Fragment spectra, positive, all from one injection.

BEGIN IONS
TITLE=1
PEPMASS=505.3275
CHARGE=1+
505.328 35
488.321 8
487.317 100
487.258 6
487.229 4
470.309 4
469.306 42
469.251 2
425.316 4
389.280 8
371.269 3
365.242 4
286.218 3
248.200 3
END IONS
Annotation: Fragment formulas: 487.317 C28H43N2O5+, 469.306 C28H41N2O4+. Ion C28H45N2O6+, likely [M+H]+ of C28H44N2O6; structure open. Confidence 0.91. Eluted at 10.5 min.

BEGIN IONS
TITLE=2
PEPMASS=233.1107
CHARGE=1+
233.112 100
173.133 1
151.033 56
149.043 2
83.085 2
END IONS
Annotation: Ion C13H17N2S+, likely [M+H]+ of C13H16N2S; structure open. Confidence 0.96. Eluted at 10.5 min.
Candidates for C13H16N2S [M+H]+, with the chance of each: N-Cyclohexyl-1,3-benzothiazol-2-amine, c1ccc2sc(NC3CCCCC3)nc2c1, p=0.33; not listed, p=0.67

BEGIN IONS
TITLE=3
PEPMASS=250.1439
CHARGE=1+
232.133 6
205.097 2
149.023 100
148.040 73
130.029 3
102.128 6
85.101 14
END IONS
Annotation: Peaks explained: 149.023 C8H5O3+, 148.040 C8H6NO2+. The ion is C14H20NO3+. Confidence 1.00. Eluted at 10.5 min.

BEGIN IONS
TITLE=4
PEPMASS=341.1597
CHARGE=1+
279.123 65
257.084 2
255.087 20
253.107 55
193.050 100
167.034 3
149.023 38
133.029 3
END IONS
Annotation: Peaks explained: 279.123 C15H19O5+, 193.050 C10H9O4+. Ion C17H25O7+, likely [M+H]+ of C17H24O7; structure open. Confidence 0.96. Eluted at 10.7 min.

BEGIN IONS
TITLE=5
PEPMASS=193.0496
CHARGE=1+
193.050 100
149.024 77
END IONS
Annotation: The ion is C10H9O4+. Confidence 0.98. Eluted at 10.9 min.

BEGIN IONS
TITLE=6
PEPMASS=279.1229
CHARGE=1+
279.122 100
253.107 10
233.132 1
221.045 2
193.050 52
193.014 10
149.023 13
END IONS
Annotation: Peaks explained: 253.107 C13H17O5+, 193.050 C10H9O4+, 193.014 C9H5O5+, 149.023 C8H5O3+. The ion is C15H19O5+. Confidence 0.99. Eluted at 10.9 min.
Candidates for C15H20O6 [M+H-H2O]+, with the chance of each: CC(C)(CO)COC(=O)c1ccc(C(=O)OCCO)cc1, p=0.16; not listed, p=0.84

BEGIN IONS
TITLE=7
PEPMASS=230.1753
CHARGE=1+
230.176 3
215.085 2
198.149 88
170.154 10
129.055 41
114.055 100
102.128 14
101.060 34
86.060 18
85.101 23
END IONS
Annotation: Assigned ions: 198.149 C11H20NO2+, 129.055 C6H9O3+, 114.055 C5H8NO2+. Ion C12H24NO3+, likely [M+H]+ of C12H23NO3; structure open. Class: Fatty Acyls. Confidence 0.99. Eluted at 11.0 min.

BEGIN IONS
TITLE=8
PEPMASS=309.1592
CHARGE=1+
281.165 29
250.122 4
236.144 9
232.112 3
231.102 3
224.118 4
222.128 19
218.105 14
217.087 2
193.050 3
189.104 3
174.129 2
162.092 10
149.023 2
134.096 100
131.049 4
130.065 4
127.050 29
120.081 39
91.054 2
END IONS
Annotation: Peaks explained: 281.165 C18H21N2O+, 134.096 C9H12N+, 127.050 C5H7N2O2+, 120.081 C8H10N+. Ion C19H21N2O2+, likely [M+H]+ of C19H20N2O2; structure open. Confidence 0.98. Eluted at 11.0 min.
Candidates for C19H20N2O2 [M+H]+, with the chance of each: 3,6-dibenzyl-1-methylpiperazine-2,5-dione, CN1C(=O)C(Cc2ccccc2)NC(=O)C1Cc1ccccc1 (in silico), p=0.16; CN1C(=O)C2CC3C=CC=CC3N2C(=O)C1Cc1ccccc1 (in silico), p=0.03; not listed, p=0.81

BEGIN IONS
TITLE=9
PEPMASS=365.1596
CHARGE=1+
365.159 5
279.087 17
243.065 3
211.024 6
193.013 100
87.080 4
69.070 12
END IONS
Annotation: Fragment formulas: 279.087 C14H15O6+, 193.013 C9H5O5+, 69.070 C5H9+. Tentative composition C19H25O7+. Confidence 0.83. Eluted at 11.0 min.

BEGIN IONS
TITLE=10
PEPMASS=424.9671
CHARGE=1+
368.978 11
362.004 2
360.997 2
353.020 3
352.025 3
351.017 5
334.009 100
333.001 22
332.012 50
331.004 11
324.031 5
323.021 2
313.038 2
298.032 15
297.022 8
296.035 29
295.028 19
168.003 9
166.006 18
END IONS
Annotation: No confident match or formula. Eluted at 11.0 min.

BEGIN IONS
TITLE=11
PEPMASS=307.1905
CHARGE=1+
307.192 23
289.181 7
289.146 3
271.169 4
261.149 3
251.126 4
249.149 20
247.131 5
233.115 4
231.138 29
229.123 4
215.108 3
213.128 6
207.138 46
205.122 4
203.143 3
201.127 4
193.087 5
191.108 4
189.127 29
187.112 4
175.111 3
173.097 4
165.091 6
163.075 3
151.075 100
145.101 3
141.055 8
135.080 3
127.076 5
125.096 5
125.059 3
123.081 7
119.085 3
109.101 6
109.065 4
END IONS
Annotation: Assigned ions: 231.138 C15H19O2+, 207.138 C13H19O2+, 151.075 C9H11O2+. The ion is C18H27O4+. Confidence 0.98. Eluted at 11.1 min.

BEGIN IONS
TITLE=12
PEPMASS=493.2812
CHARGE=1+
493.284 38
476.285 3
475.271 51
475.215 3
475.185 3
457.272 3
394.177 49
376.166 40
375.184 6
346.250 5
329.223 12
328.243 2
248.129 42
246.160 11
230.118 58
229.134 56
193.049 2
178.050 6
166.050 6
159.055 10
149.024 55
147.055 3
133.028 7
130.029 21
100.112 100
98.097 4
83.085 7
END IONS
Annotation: Fragments: 230.118 C14H16NO2+, 229.134 C14H17N2O+, 100.112 C6H14N+. The ion is C28H37N4O4+. Confidence 0.96. Eluted at 11.1 min.

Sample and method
Source given for the study: environmental samples
Acquired on: Q Exactive
Preparation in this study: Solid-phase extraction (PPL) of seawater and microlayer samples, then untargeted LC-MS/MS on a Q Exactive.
Setting: seaspray mesocosm
Material: total organic matter
Extract: solid-phase extraction (PPL)
Title: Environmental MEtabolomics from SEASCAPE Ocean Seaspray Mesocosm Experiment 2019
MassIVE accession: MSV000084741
